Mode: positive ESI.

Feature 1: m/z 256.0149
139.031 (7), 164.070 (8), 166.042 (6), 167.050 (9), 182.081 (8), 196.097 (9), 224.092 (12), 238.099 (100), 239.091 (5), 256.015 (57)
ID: Unassigned. tR 3.0 min.

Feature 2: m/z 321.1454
108.045 (66, C6H6NO+), 122.060 (17, C7H8NO+), 138.055 (19, C7H8NO2+), 140.071 (53, C7H10NO2+), 150.055 (26, C8H8NO2+), 182.081 (100, C9H12NO3+), 289.119 (4, C15H17N2O4+ (loss of CH4O)), 289.154 (33), 303.132 (4), 321.143 (27, C16H21N2O5+ precursor)
ID: Ion formula C16H21N2O5+; adduct and structure open. (p = 0.99). tR 3.1 min.

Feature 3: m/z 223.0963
121.065 (57, C8H9O+), 135.081 (66, C9H11O+ (loss of C3H4O3)), 149.096 (48, C10H13O+ (loss of C2H2O3)), 163.039 (97, C9H7O3+ (loss of C3H8O)), 163.075 (100, C10H11O2+ (loss of C2H4O2)), 177.055 (54, C10H9O3+ (loss of C2H6O)), 177.091 (63), 205.084 (45), 209.044 (42), 223.097 (70, C12H15O4+ precursor)
ID: Ion formula C12H15O4+; adduct and structure open. (p = 1.00). tR 3.1 min.

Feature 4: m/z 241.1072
121.065 (33, C8H9O+), 135.081 (40, C9H11O+), 163.076 (57, C10H11O2+ (loss of C2H6O3)), 177.091 (42, C11H13O2+ (loss of CH2O2 + H2O)), 181.050 (62, C9H9O4+ (loss of C3H8O)), 181.086 (100, C10H13O3+ (loss of C2H4O2)), 195.102 (45, C11H15O3+ (loss of CH2O2)), 209.080 (46), 223.097 (47, C12H15O4+ (loss of H2O)), 241.106 (41, C12H17O5+ precursor)
ID: Ion formula C12H17O5+; adduct and structure open. (p = 1.00). tR 3.2 min.

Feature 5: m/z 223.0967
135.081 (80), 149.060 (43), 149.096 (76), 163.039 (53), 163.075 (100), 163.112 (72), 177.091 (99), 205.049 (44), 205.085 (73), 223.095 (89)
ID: Not annotated. tR 3.3 min.

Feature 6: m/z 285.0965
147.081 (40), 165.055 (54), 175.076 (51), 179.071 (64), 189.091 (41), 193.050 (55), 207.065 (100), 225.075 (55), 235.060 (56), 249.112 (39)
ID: Not annotated. tR 3.3 min.

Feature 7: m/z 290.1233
88.076 (11, C4H10NO+), 98.061 (46, C5H8NO+), 116.071 (28, C5H10NO2+), 130.086 (100, C6H12NO2+), 148.097 (11, C6H14NO3+), 172.097 (34, C8H14NO3+), 190.108 (74, C8H16NO4+), 216.087 (12, C9H14NO5+ (loss of C3H6O2)), 237.113 (6), 255.123 (6)
ID: Best ion formula, uncertain: C12H20NO7+. (p = 0.83). tR 3.3 min.

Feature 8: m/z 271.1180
133.065 (41, C9H9O+), 151.076 (55, C9H11O2+), 161.060 (43, C10H9O2+), 165.091 (44, C10H13O2+), 179.034 (45), 179.070 (57, C10H11O3+ (loss of C3H8O3)), 193.086 (100, C11H13O3+ (loss of C2H6O3)), 211.096 (47), 221.081 (66, C12H13O4+ (loss of CH6O2)), 253.107 (42, C13H17O5+ (loss of H2O))
ID: Ion formula C13H19O6+; adduct and structure open. (p = 1.00). tR 3.3 min.

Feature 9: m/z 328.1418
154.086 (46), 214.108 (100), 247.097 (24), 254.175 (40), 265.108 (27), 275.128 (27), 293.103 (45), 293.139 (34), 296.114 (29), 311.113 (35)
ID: No annotation. tR 3.3 min.

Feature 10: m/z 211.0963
105.070 (50, C8H9+), 109.065 (38, C7H9O+), 123.081 (43, C8H11O+ (loss of C3H4O3)), 137.060 (54, C8H9O2+ (loss of C3H6O2)), 151.039 (41, C8H7O3+ (loss of C3H8O)), 151.076 (100, C9H11O2+ (loss of C2H4O2)), 165.091 (71, C10H13O2+ (loss of CH2O2)), 193.086 (54, C11H13O3+ (loss of H2O)), 193.122 (37), 211.096 (87, C11H15O4+ precursor)
ID: Ion formula C11H15O4+; adduct and structure open. (p = 0.99). tR 3.4 min.

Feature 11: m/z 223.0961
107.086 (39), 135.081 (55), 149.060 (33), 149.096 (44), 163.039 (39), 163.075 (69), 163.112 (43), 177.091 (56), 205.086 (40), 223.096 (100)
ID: Not annotated. tR 3.4 min.

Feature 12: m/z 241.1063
135.081 (60, C9H11O+), 149.060 (38, C9H9O2+ (loss of C3H8O3)), 163.075 (68, C10H11O2+ (loss of C2H6O3)), 167.070 (44, C9H11O3+ (loss of C3H6O2)), 181.050 (100, C9H9O4+ (loss of C3H8O)), 181.086 (90, C10H13O3+ (loss of C2H4O2)), 195.101 (43), 209.081 (87, C11H13O4+ (loss of CH4O)), 223.097 (43, C12H15O4+ (loss of H2O)), 241.107 (34, C12H17O5+ precursor)
ID: Ion formula C12H17O5+; adduct and structure open. (p = 1.00). tR 3.4 min.

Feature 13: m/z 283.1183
163.075 (69, C10H11O2+), 177.091 (96, C11H13O2+), 191.070 (65, C11H11O3+ (loss of C3H8O3)), 205.050 (53, C11H9O4+ (loss of C3H10O2)), 205.086 (100, C12H13O3+ (loss of C2H6O3)), 223.095 (59), 233.080 (59), 247.133 (61), 265.108 (69, C14H17O5+ (loss of H2O)), 283.117 (87, C14H19O6+ precursor)
ID: Ion formula C14H19O6+; adduct and structure open. (p = 0.99). tR 3.4 min.

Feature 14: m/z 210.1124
101.060 (100, C5H9O2+), 110.061 (15, C6H8NO+), 150.091 (29, C9H12NO+ (loss of C2H4O2)), 178.052 (3), 178.086 (90, C10H12NO2+ (loss of CH4O)), 210.112 (26, C11H16NO3+ precursor)
ID: Ion C11H16NO3+, likely [M+H]+ of C11H15NO3; structure open. (p = 0.90). tR 3.4 min.

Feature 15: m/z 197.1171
107.086 (46, C8H11+ (loss of C3H6O3)), 109.065 (22, C7H9O+ (loss of C4H8O2)), 133.101 (45, C10H13+ (loss of CH2O2 + H2O)), 135.117 (47, C10H15+ (loss of CH2O3)), 137.060 (51, C8H9O2+ (loss of C3H8O)), 137.096 (17, C9H13O+ (loss of C2H4O2)), 161.096 (33, C11H13O+ (loss of 2 H2O)), 165.055 (32), 179.107 (100, C11H15O2+ (loss of H2O)), 197.117 (81, C11H17O3+ precursor)
ID: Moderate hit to Loliolide, CC12CC(O)CC(C)(C)C1=CC(=O)O2; C11H16O3 as [M+H]+. The formula is firmer than the structure. Class: Organoheterocyclic compounds / Benzofurans. tR 3.4 min.

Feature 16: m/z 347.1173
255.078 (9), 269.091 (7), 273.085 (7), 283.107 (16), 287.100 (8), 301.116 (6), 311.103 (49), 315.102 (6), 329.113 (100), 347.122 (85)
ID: No confident match or formula. tR 3.4 min.

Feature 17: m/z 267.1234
161.096 (53, C11H13O+), 189.091 (50, C12H13O2+ (loss of C2H6O3)), 207.065 (100, C11H11O4+ (loss of C3H8O)), 207.101 (53), 221.117 (50), 231.138 (82), 235.059 (43), 249.113 (66, C14H17O4+ (loss of H2O)), 249.149 (53), 267.123 (63, C14H19O5+ precursor)
ID: Ion formula C14H19O5+; adduct and structure open. (p = 0.96). tR 3.5 min.

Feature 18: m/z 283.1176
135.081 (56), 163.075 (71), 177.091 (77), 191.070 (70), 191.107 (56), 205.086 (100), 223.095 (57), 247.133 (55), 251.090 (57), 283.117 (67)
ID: Unassigned. tR 3.5 min.

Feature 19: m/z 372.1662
117.055 (40, C5H9O3+), 277.071 (46, C14H13O6+ (loss of C3H13NO2)), 277.108 (58, C15H17O5+ (loss of C2H9NO3)), 291.123 (51, C16H19O5+ (loss of CH7NO3)), 305.103 (47, C16H17O6+ (loss of CH9NO2)), 319.118 (56, C17H19O6+ (loss of 2 H2O + NH3)), 319.155 (47), 337.129 (100, C17H21O7+ (loss of H2O + NH3)), 337.165 (50), 355.139 (47, C17H23O8+ (loss of NH3))
ID: Ion C17H26NO8+, likely [M+NH4]+ of C17H22O8; structure open. (p = 0.94). tR 3.5 min.

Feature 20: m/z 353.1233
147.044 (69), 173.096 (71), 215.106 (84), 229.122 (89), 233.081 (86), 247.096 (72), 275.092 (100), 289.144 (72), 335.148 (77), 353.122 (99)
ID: Unassigned. tR 3.5 min.

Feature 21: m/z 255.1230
135.081 (57, C9H11O+), 149.096 (57, C10H13O+), 163.076 (62, C10H11O2+ (loss of C3H8O3)), 177.091 (93, C11H13O2+ (loss of C2H6O3)), 181.086 (59, C10H13O3+ (loss of C3H6O2)), 195.066 (72, C10H11O4+ (loss of C3H8O)), 195.102 (100, C11H15O3+ (loss of C2H4O2)), 223.061 (50), 223.096 (89, C12H15O4+ (loss of CH4O)), 237.112 (77, C13H17O4+ (loss of H2O))
ID: Ion C13H19O5+, likely [M+H]+ of C13H18O5; structure open. (p = 0.86). tR 3.6 min.

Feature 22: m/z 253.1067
119.086 (43, C9H11+), 139.039 (100, C7H7O3+), 147.081 (68, C10H11O+), 165.091 (39, C10H13O2+ (loss of C3H4O3)), 175.076 (71, C11H11O2+ (loss of C2H6O3)), 193.086 (74, C11H13O3+ (loss of C2H4O2)), 217.122 (43), 221.080 (58), 235.133 (64), 253.107 (58, C13H17O5+ precursor)
ID: Ion formula C13H17O5+; adduct and structure open. (p = 1.00). tR 3.6 min.

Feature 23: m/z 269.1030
149.060 (58, C9H9O2+), 163.075 (54, C10H11O2+), 177.055 (73, C10H9O3+ (loss of C3H8O3)), 191.070 (61, C11H11O3+ (loss of C2H6O3)), 191.107 (69, C12H15O2+ (loss of CH2O4)), 209.045 (78, C10H9O5+ (loss of C3H8O)), 209.081 (100, C11H13O4+ (loss of C2H4O2)), 237.076 (91, C12H13O5+ (loss of CH4O)), 251.128 (46), 269.102 (48, C13H17O6+ precursor)
ID: Ion formula C13H17O6+; adduct and structure open. (p = 1.00). tR 3.6 min.

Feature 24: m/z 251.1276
145.101 (20, C11H13+), 163.076 (10, C10H11O2+ (loss of C4H8O2)), 173.096 (100, C12H13O+ (loss of C2H6O3)), 191.034 (10), 191.070 (20, C11H11O3+ (loss of C3H8O)), 191.107 (16, C12H15O2+ (loss of C2H4O2)), 205.122 (13, C13H17O2+ (loss of CH2O2)), 233.117 (20, C14H17O3+ (loss of H2O)), 233.154 (27), 251.128 (16, C14H19O4+ precursor)
ID: Ion formula C14H19O4+; adduct and structure open. (p = 1.00). tR 3.6 min.

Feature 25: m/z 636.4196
81.071 (10, C6H9+), 87.045 (16, C4H7O2+), 89.060 (100, C4H9O2+), 99.081 (22, C6H11O+), 131.071 (6, C6H11O3+), 133.086 (91, C6H13O3+), 143.107 (15, C8H15O2+), 177.113 (18, C8H17O4+), 231.160 (6, C12H23O4+), 619.390 (11, C28H59O14+ (loss of NH3))
ID: Ion C28H62NO14+, likely [M+NH4]+ of C28H58O14; structure open. (p = 0.99). tR 3.6 min.

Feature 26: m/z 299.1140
161.060 (65, C10H9O2+), 165.055 (40, C9H9O3+), 179.070 (67, C10H11O3+), 189.055 (48, C11H9O3+), 193.086 (42, C11H13O3+), 207.065 (100, C11H11O4+ (loss of C3H8O3)), 221.081 (78, C12H13O4+ (loss of C2H6O3)), 235.060 (37), 239.091 (62, C12H15O5+ (loss of C2H4O2)), 267.087 (48, C13H15O6+ (loss of CH4O))
ID: Ion C14H19O7+, likely [M+H]+ of C14H18O7; structure open. (p = 0.90). tR 3.7 min.

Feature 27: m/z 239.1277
85.029 (25, C4H5O2+), 109.102 (20, C8H13+), 137.096 (24, C9H13O+), 161.096 (100, C11H13O+ (loss of C2H6O3)), 179.070 (23), 179.106 (24, C11H15O2+ (loss of C2H4O2)), 193.122 (20, C12H17O2+ (loss of CH2O2)), 203.107 (63, C13H15O2+ (loss of 2 H2O)), 221.117 (88, C13H17O3+ (loss of H2O)), 239.128 (41, C13H19O4+ precursor)
ID: Ion C13H19O4+, likely [M+H]+ of C13H18O4; structure open. (p = 0.91). tR 3.7 min.

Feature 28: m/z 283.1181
163.075 (69, C10H11O2+), 177.091 (79, C11H13O2+), 191.034 (54), 191.070 (71, C11H11O3+ (loss of C3H8O3)), 205.086 (100, C12H13O3+ (loss of C2H6O3)), 223.061 (75, C11H11O5+ (loss of C3H8O)), 223.096 (68), 251.090 (57), 265.108 (51, C14H17O5+ (loss of H2O)), 283.117 (55, C14H19O6+ precursor)
ID: Ion formula C14H19O6+; adduct and structure open. (p = 0.99). tR 3.7 min.

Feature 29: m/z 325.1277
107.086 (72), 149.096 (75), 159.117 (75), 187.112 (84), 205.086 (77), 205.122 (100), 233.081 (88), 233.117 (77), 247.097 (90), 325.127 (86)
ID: No annotation. tR 3.7 min.

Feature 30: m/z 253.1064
99.045 (59, C5H7O2+), 119.086 (39, C9H11+), 147.081 (53, C10H11O+), 175.076 (60, C11H11O2+ (loss of C2H6O3)), 193.050 (39, C10H9O4+ (loss of C3H8O)), 193.086 (100, C11H13O3+ (loss of C2H4O2)), 207.102 (44, C12H15O3+ (loss of CH2O2)), 221.081 (52, C12H13O4+ (loss of CH4O)), 235.133 (68), 253.107 (56, C13H17O5+ precursor)
ID: Ion formula C13H17O5+; adduct and structure open. (p = 1.00). tR 3.7 min.

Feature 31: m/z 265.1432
159.081 (57, C11H11O+), 173.096 (45, C12H13O+ (loss of C3H8O3)), 177.091 (46, C11H13O2+ (loss of C4H8O2)), 205.050 (54), 205.086 (74, C12H13O3+ (loss of C3H8O)), 205.122 (50, C13H17O2+ (loss of C2H4O2)), 219.138 (51, C14H19O2+ (loss of CH2O2)), 247.061 (83), 247.133 (100, C15H19O3+ (loss of H2O)), 265.144 (89, C15H21O4+ precursor)
ID: Ion formula C15H21O4+; adduct and structure open. (p = 1.00). tR 3.8 min.

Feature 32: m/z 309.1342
99.045 (44, C5H7O2+), 189.091 (60, C12H13O2+), 203.107 (61, C13H15O2+), 217.050 (52), 217.086 (48), 231.102 (100, C14H15O3+ (loss of C2H6O3)), 249.076 (54, C13H13O5+ (loss of C3H8O)), 249.113 (69, C14H17O4+ (loss of C2H4O2)), 291.123 (57, C16H19O5+ (loss of H2O)), 309.133 (85, C16H21O6+ precursor)
ID: Ion formula C16H21O6+; adduct and structure open. (p = 0.96). tR 3.8 min.

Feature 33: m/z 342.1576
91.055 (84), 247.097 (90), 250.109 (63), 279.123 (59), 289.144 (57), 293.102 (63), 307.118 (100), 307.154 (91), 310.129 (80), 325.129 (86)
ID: No confident match or formula. tR 3.8 min.

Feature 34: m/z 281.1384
161.096 (63, C11H13O+), 175.076 (53, C11H11O2+), 175.112 (56, C12H15O+), 189.091 (62, C12H13O2+ (loss of C3H8O3)), 203.107 (69, C13H15O2+ (loss of C2H6O3)), 217.122 (56, C14H17O2+ (loss of CH2O2 + H2O)), 221.081 (85, C12H13O4+ (loss of C3H8O)), 221.116 (54), 263.129 (70, C15H19O4+ (loss of H2O)), 281.139 (100, C15H21O5+ precursor)
ID: Ion formula C15H21O5+; adduct and structure open. (p = 1.00). tR 3.8 min.

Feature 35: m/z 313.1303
175.075 (76, C11H11O2+), 179.070 (42, C10H11O3+), 193.086 (74, C11H13O3+), 203.070 (65, C12H11O3+), 221.081 (100, C12H13O4+ (loss of C3H8O3)), 235.097 (72, C13H15O4+ (loss of C2H6O3)), 249.075 (42), 253.106 (42), 263.092 (43, C14H15O5+ (loss of CH6O2)), 281.102 (56, C14H17O6+ (loss of CH4O))
ID: Ion C15H21O7+, likely [M+H]+ of C15H20O7; structure open. (p = 0.93). tR 3.8 min.

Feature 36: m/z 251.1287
145.101 (52, C11H13+), 149.096 (40, C10H13O+), 173.096 (50, C12H13O+ (loss of C2H6O3)), 177.091 (38, C11H13O2+ (loss of C3H6O2)), 191.070 (72, C11H11O3+ (loss of C3H8O)), 191.107 (59, C12H15O2+ (loss of C2H4O2)), 205.122 (51, C13H17O2+ (loss of CH2O2)), 233.118 (59, C14H17O3+ (loss of H2O)), 233.154 (54), 251.129 (100, C14H19O4+ precursor)
ID: Ion formula C14H19O4+; adduct and structure open. (p = 1.00). tR 3.9 min.

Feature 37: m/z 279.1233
145.086 (100, C7H13O3+), 159.081 (45, C11H11O+), 173.096 (44, C12H13O+), 201.091 (41, C13H13O2+ (loss of C2H6O3)), 219.066 (60, C12H11O4+ (loss of C3H8O)), 219.101 (56), 233.117 (38, C14H17O3+ (loss of CH2O2)), 261.113 (37, C15H17O4+ (loss of H2O)), 261.149 (43), 279.123 (75, C15H19O5+ precursor)
ID: Ion formula C15H19O5+; adduct and structure open. (p = 1.00). tR 3.9 min.

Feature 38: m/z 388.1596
233.081 (80), 261.076 (90, C14H13O5+), 275.128 (71, C16H19O4+), 293.102 (100, C15H17O6+ (loss of C2H9NO3)), 321.097 (95, C16H17O7+ (loss of CH9NO2)), 321.134 (76), 335.149 (81), 339.108 (78, C16H19O8+ (loss of CH7NO)), 353.123 (69, C17H21O8+ (loss of H2O + NH3)), 353.160 (85)
ID: Ion C17H26NO9+, likely [M+NH4]+ of C17H22O9; structure open. (p = 0.92). tR 3.9 min.

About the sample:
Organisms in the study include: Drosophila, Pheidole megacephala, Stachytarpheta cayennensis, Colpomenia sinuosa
Instrument: Q Exactive
Extract: methanol (100%)
Latitude and longitude as deposited: 21.64 N, 158.06 W
Method: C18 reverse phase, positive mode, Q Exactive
Material: seawater dissolved organic matter
Title: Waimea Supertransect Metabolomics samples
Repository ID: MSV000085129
